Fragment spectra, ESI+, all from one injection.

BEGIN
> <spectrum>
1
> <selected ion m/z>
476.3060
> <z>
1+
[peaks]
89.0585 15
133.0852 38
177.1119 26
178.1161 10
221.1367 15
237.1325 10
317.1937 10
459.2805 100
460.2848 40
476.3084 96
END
C20H42O11, seen as [M+NH4]+; assigned to decaethylene glycol, OCCOCCOCCOCCOCCOCCOCCOCCOCCOCCO. Confidence 1.00. It comes off at 166 s.
Structure candidates for C20H42O11 [M+NH4]+, most likely first: decaethylene glycol, OCCOCCOCCOCCOCCOCCOCCOCCOCCOCCO 100%; not listed 0%
Annotated peaks: 476.3084 C20H46NO11+ (precursor); 459.2805 C20H43O11+ loss of NH3; 237.1325 C10H21O6+ (*OCCOCCOCCOCCOCCO); 221.1367 C10H21O5+ (*CCOCCOCCOCCOCCO); 177.1119 C8H17O4+ (*CCOCCOCCOCCO); 133.0852 C6H13O3+ (*CCOCCOCCO); 89.0585 C4H9O2+ (*CCOCCO)

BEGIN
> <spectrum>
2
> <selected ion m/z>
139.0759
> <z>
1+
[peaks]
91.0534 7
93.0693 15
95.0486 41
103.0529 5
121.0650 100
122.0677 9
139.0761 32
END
The ion is C8H11O2+. Confidence 1.00. It comes off at 175 s.
Annotated peaks: 139.0761 C8H11O2+ (precursor); 121.0650 C8H9O+ loss of H2O; 103.0529 C8H7+ loss of 2 H2O; 95.0486 C6H7O+ loss of C2H4O; 93.0693 C7H9+ loss of CH2O2; 91.0534 C7H7+ loss of CH4O2

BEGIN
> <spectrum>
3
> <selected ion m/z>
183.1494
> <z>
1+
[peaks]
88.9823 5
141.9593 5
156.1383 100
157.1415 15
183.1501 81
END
C10H19N2O+; most likely C10H18N2O as [M+H]+. No structure assigned. Confidence 0.93. It comes off at 203 s.
Structure candidates for C10H18N2O [M+H]+, most likely first: 2-methyl-2-(oxolan-2-ylmethylamino)butanenitrile, CCC(C)(C#N)NCC1CCCO1 4%; 2-(oxolan-2-ylmethylamino)pentanenitrile, CCCC(C#N)NCC1CCCO1 3%; CN(CC1CCCO1)C(C)(C)C#N 3%; not listed 90%
Annotated peaks: 183.1501 C10H19N2O+ (precursor); 156.1383 C9H18NO+ loss of HCN

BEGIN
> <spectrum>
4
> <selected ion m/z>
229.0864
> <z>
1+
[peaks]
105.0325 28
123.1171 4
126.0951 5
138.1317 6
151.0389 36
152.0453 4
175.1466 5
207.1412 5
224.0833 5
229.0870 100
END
C14H13O3+; most likely C14H12O3 as [M+H]+. No structure assigned. Class: Benzene and substituted derivatives. Confidence 0.91. It comes off at 292 s.
Structure candidates for C14H12O3 [M+H]+, most likely first: oxybenzone, COc1ccc(C(=O)c2ccccc2)c(O)c1 44%; (4-hydroxy-3-methoxyphenyl)-phenylmethanone, COc1cc(C(=O)c2ccccc2)ccc1O 4%; not listed 52%
Annotated peaks: 229.0870 C14H13O3+ (precursor); 151.0389 C8H7O3+ loss of C6H6; 105.0325 C7H5O+

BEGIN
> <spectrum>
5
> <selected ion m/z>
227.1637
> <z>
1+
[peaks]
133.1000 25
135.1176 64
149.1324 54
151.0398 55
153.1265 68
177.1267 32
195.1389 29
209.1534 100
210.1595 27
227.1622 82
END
The ion is C13H23O3+. Confidence 1.00. It comes off at 322 s.
Annotated peaks: 227.1622 C13H23O3+ (precursor); 209.1534 C13H21O2+ loss of H2O; 195.1389 C12H19O2+ loss of CH4O; 177.1267 C12H17O+ loss of CH6O2; 153.1265 C10H17O+ loss of C3H6O2; 149.1324 C11H17+ loss of C2H6O3; 135.1176 C10H15+ loss of C3H8O3; 133.1000 C10H13+ loss of C3H10O3

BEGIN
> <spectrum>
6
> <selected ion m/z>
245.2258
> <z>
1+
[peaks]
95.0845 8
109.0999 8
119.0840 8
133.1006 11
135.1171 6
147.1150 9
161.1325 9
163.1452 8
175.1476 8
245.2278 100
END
The ion is C18H29+. Confidence 0.96. It comes off at 379 s.
Structure candidates for C18H30O [M+H-H2O]+, most likely first: octadeca-7,9,12,15-tetraen-6-ol, CCC=CCC=CCC=CC=CC(O)CCCCC 17%; octadeca-3,6,10,12-tetraen-9-ol, CCC=CCC=CCC(O)C=CC=CCCCCC 11%; octadeca-3,5,9,12-tetraen-7-ol, CCC=CC=CC(O)CC=CCC=CCCCCC 4%; octadeca-4,6,9,12-tetraen-3-ol, CCCCCC=CCC=CCC=CC=CC(O)CC 4%; not listed 64%
Annotated peaks: 245.2278 C18H29+ (precursor); 175.1476 C13H19+ loss of C5H10; 161.1325 C12H17+ loss of C6H12; 135.1171 C10H15+; 133.1006 C10H13+; 119.0840 C9H11+; 109.0999 C8H13+; 95.0845 C7H11+

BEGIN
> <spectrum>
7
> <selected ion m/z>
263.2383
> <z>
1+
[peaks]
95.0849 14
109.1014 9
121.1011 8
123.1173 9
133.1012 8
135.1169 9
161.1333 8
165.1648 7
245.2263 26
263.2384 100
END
The ion is C18H31O+. Class: Fatty Acyls. Confidence 1.00. It comes off at 381 s.
Annotated peaks: 263.2384 C18H31O+ (precursor); 245.2263 C18H29+ loss of H2O; 165.1648 C12H21+ loss of C6H10O; 161.1333 C12H17+; 135.1169 C10H15+; 133.1012 C10H13+; 123.1173 C9H15+; 121.1011 C9H13+; 109.1014 C8H13+; 95.0849 C7H11+

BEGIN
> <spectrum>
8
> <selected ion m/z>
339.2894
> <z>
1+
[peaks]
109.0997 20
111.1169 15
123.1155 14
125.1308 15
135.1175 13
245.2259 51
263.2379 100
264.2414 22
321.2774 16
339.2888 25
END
The ion is C21H39O3+. Confidence 1.00. It comes off at 396 s.
Annotated peaks: 339.2888 C21H39O3+ (precursor); 321.2774 C21H37O2+ loss of H2O; 263.2379 C18H31O+ loss of C3H8O2; 245.2259 C18H29+ loss of C3H10O3; 135.1175 C10H15+; 123.1155 C9H15+; 111.1169 C8H15+; 109.0997 C8H13+

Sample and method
Species named by the depositors: Homo sapiens
MS platform: maXis
Method: UPLC-Q-TOF maXis positive mode
Material: personal beauty product
Study: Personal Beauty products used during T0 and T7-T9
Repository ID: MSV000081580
